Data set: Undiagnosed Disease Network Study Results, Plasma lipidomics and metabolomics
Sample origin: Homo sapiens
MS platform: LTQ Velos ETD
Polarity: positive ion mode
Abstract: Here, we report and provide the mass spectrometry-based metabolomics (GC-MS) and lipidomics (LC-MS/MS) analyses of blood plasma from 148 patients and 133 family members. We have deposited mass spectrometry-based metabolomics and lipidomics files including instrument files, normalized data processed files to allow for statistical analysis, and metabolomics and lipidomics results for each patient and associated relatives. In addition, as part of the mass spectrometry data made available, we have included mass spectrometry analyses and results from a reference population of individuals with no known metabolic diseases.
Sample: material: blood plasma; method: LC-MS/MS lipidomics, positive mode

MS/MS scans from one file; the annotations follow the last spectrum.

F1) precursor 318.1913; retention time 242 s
strong (>30%): 97.065 [C6H9O+] 99.044 [C5H7O2+] 115.075 [C6H11O2+] 157.086 [C8H13O3+ (loss of C7H15NO3)]
medium (5-30%): 101.060 [C5H9O2+] 111.044 [C6H7O2+] 113.060 [C6H9O2+] 123.081 [C8H11O+ (loss of C7H17NO5)] 125.060 [C7H9O2+ (loss of C8H19NO4)] 141.091 [C8H13O2+ (loss of C7H15NO4)] 145.050 [C6H9O4+ (loss of C9H19NO2)] 169.086 [C9H13O3+ (loss of C6H15NO3)] 318.189 [C15H28NO6+ (precursor)]
weak (<5%): 95.085 [C7H11+] 109.065 [C7H9O+] 109.101 111.081 121.101 127.075 137.097 139.076 142.099 143.071 [C7H11O3+ (loss of C8H17NO3)] 155.107 165.092 179.106 203.092 276.003
F2) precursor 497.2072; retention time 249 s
strong (>30%): 401.194 [C19H25N6O4+ (loss of C4HFN2)] 419.197 465.156 [C22H20FN7O4+•] 479.194 [C23H24FN8O3+ (loss of H2O)]
medium (5-30%): 197.027 440.154 441.142 [C19H18FN8O4+ (loss of C4H8)] 447.154
weak (<5%): 245.176 251.141 253.089 301.142 309.224 367.268 371.311 409.168 437.167 439.198 465.850
F3) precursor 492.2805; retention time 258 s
strong (>30%): 97.065 [C6H9O+] 99.044 [C5H7O2+] 101.060 [C5H9O2+] 111.081 [C7H11O+] 113.060 [C6H9O2+] 115.075 [C6H11O2+] 123.081 [C8H11O+] 131.071 [C6H11O3+]
medium (5-30%): 93.070 [C7H9+] 95.048 [C6H7O+] 95.085 [C7H11+] 99.080 [C6H11O+] 109.064 [C7H9O+] 111.044 [C6H7O2+] 114.069 121.101 [C9H13+] 125.060 [C7H9O2+] 127.075 [C7H11O2+] 137.096 [C9H13O+] 139.076 [C8H11O2+] 141.091 [C8H13O2+] 157.086 [C8H13O3+] 236.236 [C16H30N+] 318.243 [C20H32NO2+ (loss of C3H10O8)] 365.715 372.167 420.210 474.467
F4) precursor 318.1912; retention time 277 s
strong (>30%): 97.065 [C6H9O+] 99.044 [C5H7O2+] 115.075 [C6H11O2+] 157.086 [C8H13O3+ (loss of C7H15NO3)]
medium (5-30%): 95.085 [C7H11+] 101.060 [C5H9O2+] 109.065 [C7H9O+] 111.044 [C6H7O2+] 113.060 [C6H9O2+] 123.081 [C8H11O+ (loss of C7H17NO5)] 125.060 [C7H9O2+ (loss of C8H19NO4)] 141.091 [C8H13O2+ (loss of C7H15NO4)] 145.050 [C6H9O4+ (loss of C9H19NO2)] 318.194 [C15H28NO6+ (precursor)]
weak (<5%): 109.101 [C8H13+] 111.080 [C7H11O+] 121.101 127.075 137.096 [C9H13O+ (loss of C6H15NO5)] 153.092 165.092 167.109 169.086 177.127 203.093 276.966 300.200 301.164
F5) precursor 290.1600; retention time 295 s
strong (>30%): 169.086 [C9H13O3+ (loss of C4H11NO3)] 227.128 [C12H19O4+ (loss of CH5NO2)]
medium (5-30%): 101.060 [C5H9O2+ (loss of C8H15NO4)] 111.044 [C6H7O2+ (loss of C7H17NO4)] 127.076 [C7H11O2+ (loss of C6H13NO4)] 139.112 [C9H15O+ (loss of C4H9NO5)] 167.107 [C10H15O2+ (loss of C3H9NO4)] 185.118 [C10H17O3+ (loss of C3H7NO3)] 237.112 [C13H17O4+ (loss of 2 H2O + NH3)] 255.123 [C13H19O5+ (loss of H2O + NH3)] 273.134 [C13H21O6+ (loss of NH3)]
weak (<5%): 99.044 109.065 [C7H9O+ (loss of C6H15NO5)] 111.080 113.060 [C6H9O2+ (loss of C7H15NO4)] 121.101 [C9H13+ (loss of C4H11NO6)] 123.081 123.117 141.055 157.123 181.122 191.107 201.113 209.118 215.091 219.101 228.205 272.167
F6) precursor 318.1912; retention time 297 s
strong (>30%): 97.065 [C6H9O+] 99.044 [C5H7O2+] 115.075 [C6H11O2+] 157.086 [C8H13O3+ (loss of C7H15NO3)]
medium (5-30%): 95.086 [C7H11+] 101.060 [C5H9O2+] 109.065 [C7H9O+] 111.044 [C6H7O2+] 111.080 [C7H11O+] 113.060 [C6H9O2+] 123.081 [C8H11O+ (loss of C7H17NO5)] 125.060 [C7H9O2+ (loss of C8H19NO4)] 141.091 [C8H13O2+ (loss of C7H15NO4)] 145.050 [C6H9O4+ (loss of C9H19NO2)] 155.070 [C8H11O3+ (loss of C7H17NO3)] 169.087 [C9H13O3+ (loss of C6H15NO3)] 299.202 300.205
weak (<5%): 109.101 121.101 127.076 [C7H11O2+ (loss of C8H17NO4)] 137.097 143.070 156.074 165.091 [C10H13O2+ (loss of C5H15NO4)] 203.091 229.157 301.163
F7) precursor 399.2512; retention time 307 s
strong (>30%): 199.073 [C6H16O5P+]
medium (5-30%): 98.984 101.096 123.042 125.000 [C2H6O4P+] 143.011 [C2H8O5P+] 267.121 299.162 [C12H28O6P+ (loss of C6H12O)]
weak (<5%): 101.060 109.101 111.044 113.060 121.102 137.058 173.097 181.084 183.063 193.084 195.100 207.100 209.078 237.110 243.099 [C8H20O6P+ (loss of C10H20O)] 255.121 269.137 311.147 343.131 381.316
F8) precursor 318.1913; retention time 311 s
strong (>30%): 97.065 [C6H9O+] 99.044 [C5H7O2+] 115.076 [C6H11O2+] 157.086 [C8H13O3+ (loss of C7H15NO3)]
medium (5-30%): 95.085 [C7H11+] 101.060 [C5H9O2+] 113.060 [C6H9O2+] 123.081 [C8H11O+ (loss of C7H17NO5)] 141.091 [C8H13O2+ (loss of C7H15NO4)] 145.050 [C6H9O4+ (loss of C9H19NO2)]
weak (<5%): 109.065 109.102 111.045 111.081 [C7H11O+] 121.103 125.060 125.097 127.076 [C7H11O2+ (loss of C8H17NO4)] 137.096 142.099 143.071 153.091 165.092 [C10H13O2+ (loss of C5H15NO4)] 169.086 [C9H13O3+ (loss of C6H15NO3)] 203.092 207.100 229.144 301.161
F9) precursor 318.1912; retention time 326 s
strong (>30%): 97.065 [C6H9O+] 99.044 [C5H7O2+] 115.075 [C6H11O2+] 157.086 [C8H13O3+ (loss of C7H15NO3)]
medium (5-30%): 101.060 [C5H9O2+] 111.044 [C6H7O2+] 113.060 [C6H9O2+] 123.081 [C8H11O+ (loss of C7H17NO5)] 125.060 [C7H9O2+ (loss of C8H19NO4)] 141.091 [C8H13O2+ (loss of C7H15NO4)] 169.086 [C9H13O3+ (loss of C6H15NO3)] 318.191 [C15H28NO6+ (precursor)]
weak (<5%): 95.086 [C7H11+] 99.080 109.065 [C7H9O+] 109.101 [C8H13+] 111.080 [C7H11O+] 121.101 127.075 [C7H11O2+ (loss of C8H17NO4)] 137.097 139.076 142.099 143.070 145.050 [C6H9O4+ (loss of C9H19NO2)] 153.091 165.091 203.094 300.199
F10) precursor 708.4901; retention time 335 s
strong (>30%): 133.086 [C6H13O3+] 233.190 [C16H25O+] 277.217 [C18H29O2+]
medium (5-30%): 121.065 [C8H9O+] 131.071 [C6H11O3+] 147.081 [C10H11O+] 149.096 [C10H13O+] 165.091 [C10H13O2+] 175.097 [C8H15O4+] 177.113 [C8H17O4+] 191.107 [C12H15O2+] 209.118 [C12H17O3+] 259.206 [C18H27O+] 321.243 [C20H33O3+]
weak (<5%): 117.091 135.081 163.112 167.107 [C10H15O2+] 193.123 211.133 221.139 235.133 247.206 255.160 275.238 [C19H31O+] 303.233 691.465 708.492 [C36H70NO12+ (precursor)]
F11) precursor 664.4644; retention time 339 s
strong (>30%): 133.086 [C6H13O3+] 165.092 [C10H13O2+] 233.191 [C16H25O+] 277.217 [C18H29O2+]
medium (5-30%): 121.065 [C8H9O+] 131.071 [C6H11O3+] 147.081 [C10H11O+] 149.096 [C10H13O+] 177.113 [C8H17O4+] 191.107 [C12H15O2+] 209.118 [C12H17O3+] 234.194 259.206 [C18H27O+] 278.220 321.243 [C20H33O3+]
weak (<5%): 134.090 135.081 163.112 [C11H15O+] 166.095 167.107 [C10H15O2+] 175.097 [C8H15O4+] 193.123 211.134 221.139 231.175 235.133 275.238 303.233
F12) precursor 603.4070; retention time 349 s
strong (>30%): 121.065 [C8H9O+] 133.086 [C6H13O3+] 165.091 [C10H13O2+] 233.190 [C16H25O+] 277.217 [C18H29O2+]
medium (5-30%): 131.070 147.081 [C10H11O+] 149.096 163.112 177.112 [C8H17O4+] 191.107 209.118 [C12H17O3+] 259.205
weak (<5%): 93.070 117.091 119.049 119.086 123.080 135.080 167.107 175.097 193.123 211.134 [C12H19O3+] 221.139 235.134 [C14H19O3+] 247.206 [C17H27O+] 275.238 321.244 [C20H33O3+]
F13) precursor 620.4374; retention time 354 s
strong (>30%): 133.086 [C6H13O3+] 165.091 [C10H13O2+] 233.190 [C16H25O+] 277.217 [C18H29O2+]
medium (5-30%): 121.065 [C8H9O+] 131.071 [C6H11O3+] 147.081 [C10H11O+] 149.096 [C10H13O+] 177.113 [C8H17O4+] 191.107 [C12H15O2+] 209.118 [C12H17O3+] 259.206 [C18H27O+] 321.243 [C20H33O3+] 491.285 [C24H43O10+ (loss of C8H19N)] 603.412 [C32H59O10+ (loss of NH3)]
weak (<5%): 163.112 167.107 175.097 193.123 211.133 221.138 [C10H21O5+] 231.177 235.133 255.160 275.239 303.232 403.232 620.439 [C32H62NO10+ (precursor)]
F14) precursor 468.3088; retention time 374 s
strong (>30%): 104.107 [C5H14NO+] 184.074 [C5H15NO4P+]
medium (5-30%): 450.299 [C22H45NO6P+ (loss of H2O)] 468.310 [C22H47NO7P+ (precursor)]
weak (<5%): 125.000 258.111 285.243 [C17H33O3+ (loss of C5H14NO4P)] 391.225
F15) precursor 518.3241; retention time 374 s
strong (>30%): 104.107 [C5H14NO+] 184.074 [C5H15NO4P+]
medium (5-30%): 500.314 [C26H47NO6P+ (loss of H2O)] 518.325 [C26H49NO7P+ (precursor)]
weak (<5%): 125.000 258.111 335.259
F16) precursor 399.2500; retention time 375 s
strong (>30%): 199.073 [C6H16O5P+]
medium (5-30%): 98.984 [H4O4P+] 101.096 [C6H13O+ from *CCOCCCC] 143.011 [C2H8O5P+] 299.162 [C12H28O6P+ from *OP(=O)(OCCOCCCC)OCCOCCCC]
weak (<5%): 123.042 125.000 [C2H6O4P+] 225.089 [C8H18O5P+ (loss of C10H22O2)] 243.100 [C8H20O6P+ (loss of C10H20O)] 267.121 339.254 381.315
F17) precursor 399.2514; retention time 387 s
strong (>30%): 199.073 [C6H16O5P+]
medium (5-30%): 98.984 [H4O4P+] 101.096 [C6H13O+] 125.000 [C2H6O4P+] 143.011 [C2H8O5P+] 299.163 [C12H28O6P+ (loss of C6H12O)]
weak (<5%): 111.044 123.042 183.063 195.100 225.089 [C8H18O5P+ (loss of C10H22O2)] 243.100 [C8H20O6P+ (loss of C10H20O)] 267.120 296.295 381.316
F18) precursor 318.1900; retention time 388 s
strong (>30%): 97.065 [C6H9O+] 99.044 [C5H7O2+] 115.075 [C6H11O2+] 157.086 [C8H13O3+ (loss of C7H15NO3)]
medium (5-30%): 95.085 [C7H11+] 101.060 [C5H9O2+] 113.060 [C6H9O2+] 123.080 [C8H11O+ (loss of C7H17NO5)] 125.060 [C7H9O2+ (loss of C8H19NO4)] 141.091 [C8H13O2+ (loss of C7H15NO4)] 143.071 [C7H11O3+ (loss of C8H17NO3)] 145.050 [C6H9O4+ (loss of C9H19NO2)] 169.087 [C9H13O3+ (loss of C6H15NO3)]
weak (<5%): 109.065 109.101 111.044 111.081 127.076 137.097 142.098 165.091 [C10H13O2+ (loss of C5H15NO4)] 203.092 255.124 276.006 283.117 299.235 300.203 301.161
F19) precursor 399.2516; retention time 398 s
strong (>30%): 199.073 [C6H16O5P+]
medium (5-30%): 98.984 101.096 125.000 [C2H6O4P+] 143.011 [C2H8O5P+] 299.163 [C12H28O6P+ (loss of C6H12O)]
weak (<5%): 109.101 111.044 123.042 181.084 183.064 225.090 [C8H18O5P+ (loss of C10H22O2)] 243.100 [C8H20O6P+ (loss of C10H20O)] 267.121 296.295 311.149 381.316 399.254 [C18H40O7P+ (precursor)]
F20) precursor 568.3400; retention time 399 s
strong (>30%): 104.107 [C5H14NO+] 184.074 [C5H15NO4P+]
medium (5-30%): 550.331 [C30H49NO6P+ (loss of H2O)] 568.341 [C30H51NO7P+ (precursor)]
weak (<5%): 125.000 258.111 385.274
F21) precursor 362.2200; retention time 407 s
strong (>30%): 97.065 [C6H9O+] 99.044 [C5H7O2+] 101.060 [C5H9O2+] 113.060 [C6H9O2+] 115.075 [C6H11O2+] 123.080 [C8H11O+] 132.139 157.087 [C8H13O3+]
medium (5-30%): 95.086 [C7H11+] 95.969 99.011 107.084 109.102 [C8H13+] 111.080 [C7H11O+] 119.086 [C9H11+] 123.117 [C9H15+] 129.055 [C6H9O3+] 131.071 [C6H11O3+] 135.117 [C10H15+] 139.076 [C8H11O2+] 141.092 [C8H13O2+] 165.961 175.212 191.185 204.181 270.017 340.664 344.274
F22) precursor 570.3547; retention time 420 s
strong (>30%): 104.107 [C5H14NO+] 184.074 [C5H15NO4P+]
medium (5-30%): 552.346 [C30H51NO6P+ (loss of H2O)] 570.358 [C30H53NO7P+ (precursor)]
weak (<5%): 125.000 133.086 146.982 177.113 258.111 387.291

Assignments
F1 (318.1913): C15H28NO6+; most likely C15H24O6 as [M+NH4]+. No structure assigned.
Ranked candidates for C15H24O6 [M+NH4]+: 11% CC=COC1C(C2COC(C)(C)O2)OC2OC(C)(C)OC21; 89% none of these
F2 (497.2072): Formula C23H25FN8O4 ([M+H]+), rings plus double bonds: 15. No structure assigned.
F3 (492.2805): The ion is C23H42NO10+.
F4 (318.1912): The ion is C15H28NO6+.
F5 (290.1600): The ion is C13H24NO6+.
F6 (318.1912): C15H28NO6+; most likely C15H24O6 as [M+NH4]+. No structure assigned.
F7 (399.2512): Level 3: C18H39O7P | [M+H]+ | Tri(butoxyethyl)phosphate or isomer | CCCCOCCOP(=O)(OCCOCCCC)OCCOCCCC. (Organic acids and derivatives > Organic phosphoric acids and derivatives)
F8 (318.1913): The ion is C15H28NO6+.
F9 (318.1912): C15H28NO6+; most likely C15H24O6 as [M+NH4]+. No structure assigned.
F10 (708.4901): C36H70NO12+; most likely C36H66O12 as [M+NH4]+. No structure assigned.
Ranked candidates for C36H66O12 [M+NH4]+: 44% Octoxynol-11, CC(C)(C)CC(C)(C)c1ccc(OCCOCCOCCOCCOCCOCCOCCOCCOCCOCCOCCO)cc1; 20% CCCCCCCCc1ccc(OCCOCCOCCOCCOCCOCCOCCOCCOCCOCCOCCO)cc1; 36% none of these
F11 (664.4644): C34H66NO11+; most likely C34H62O11 as [M+NH4]+. No structure assigned. Class: Benzene and substituted derivatives.
Ranked candidates for C34H62O11 [M+NH4]+: 47% Oxtoxynol-10, CC(C)(C)CC(C)(C)c1ccc(OCCOCCOCCOCCOCCOCCOCCOCCOCCOCCO)cc1; 9% CCCCCCCCc1ccc(OCCOCCOCCOCCOCCOCCOCCOCCOCCOCCO)cc1; 3% CCCCCC(C)(C)c1ccc(OCCOCCOCCOCCOCCOCCOCCOCCOCCOCCO)cc1; 41% none of these
F12 (603.4070): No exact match. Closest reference: Nonoxynol-9, CCCCCCCCCc1ccc(OCCOCCOCCOCCOCCOCCOCCOCCOCCO)cc1 ([M+H]+ 617.4259), shifted by -14.0157 (-CH2). So [M+H]+ of C32H58O10. Reads as one CH2 fewer (demethylated form or lower homolog). The scaffold is a hypothesis.
F13 (620.4374): C32H62NO10+; most likely C32H58O10 as [M+NH4]+. No structure assigned. Class: Benzene and substituted derivatives.
Ranked candidates for C32H58O10 [M+NH4]+: 44% Igepal CA, CC(C)(C)CC(C)(C)c1ccc(OCCOCCOCCOCCOCCOCCOCCOCCOCCO)cc1; 14% CCCCCCCCc1ccc(OCCOCCOCCOCCOCCOCCOCCOCCOCCO)cc1; 42% none of these
F14 (468.3088): Level 3: LPC 14:0 | C22H46NO7P | [M+H]+.
F15 (518.3241): Level 3: LPC 18:3 | C26H48NO7P | [M+H]+. The chain is known only by its carbons and double bonds.
F16 (399.2500): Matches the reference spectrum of Tri(butoxyethyl)phosphate. Formula C18H39O7P, ion [M+H]+, structure CCCCOCCOP(=O)(OCCOCCCC)OCCOCCCC. Class: Organic acids and derivatives > Organic phosphoric acids and derivatives.
F17 (399.2514): [M+H]+ of C18H39O7P. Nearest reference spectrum Tri(butoxyethyl)phosphate, CCCCOCCOP(=O)(OCCOCCCC)OCCOCCCC; the fit is partial, so an isomer is as likely.
F18 (318.1900): C15H28NO6+; most likely C15H24O6 as [M+NH4]+. No structure assigned.
F19 (399.2516): Formula C18H39O7P, ion [M+H]+. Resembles Tri(butoxyethyl)phosphate (CCCCOCCOP(=O)(OCCOCCCC)OCCOCCCC) but not peak for peak; possibly an isomer. Compound class: Organic acids and derivatives > Organic phosphoric acids and derivatives.
F20 (568.3400): [M+H]+ of LPC 22:6, C30H50NO7P (rule-based lipid annotation).
F21 (362.2200): The ion is C17H32NO7+.
F22 (570.3547): Level 3: LPC 22:5 | C30H52NO7P | [M+H]+.
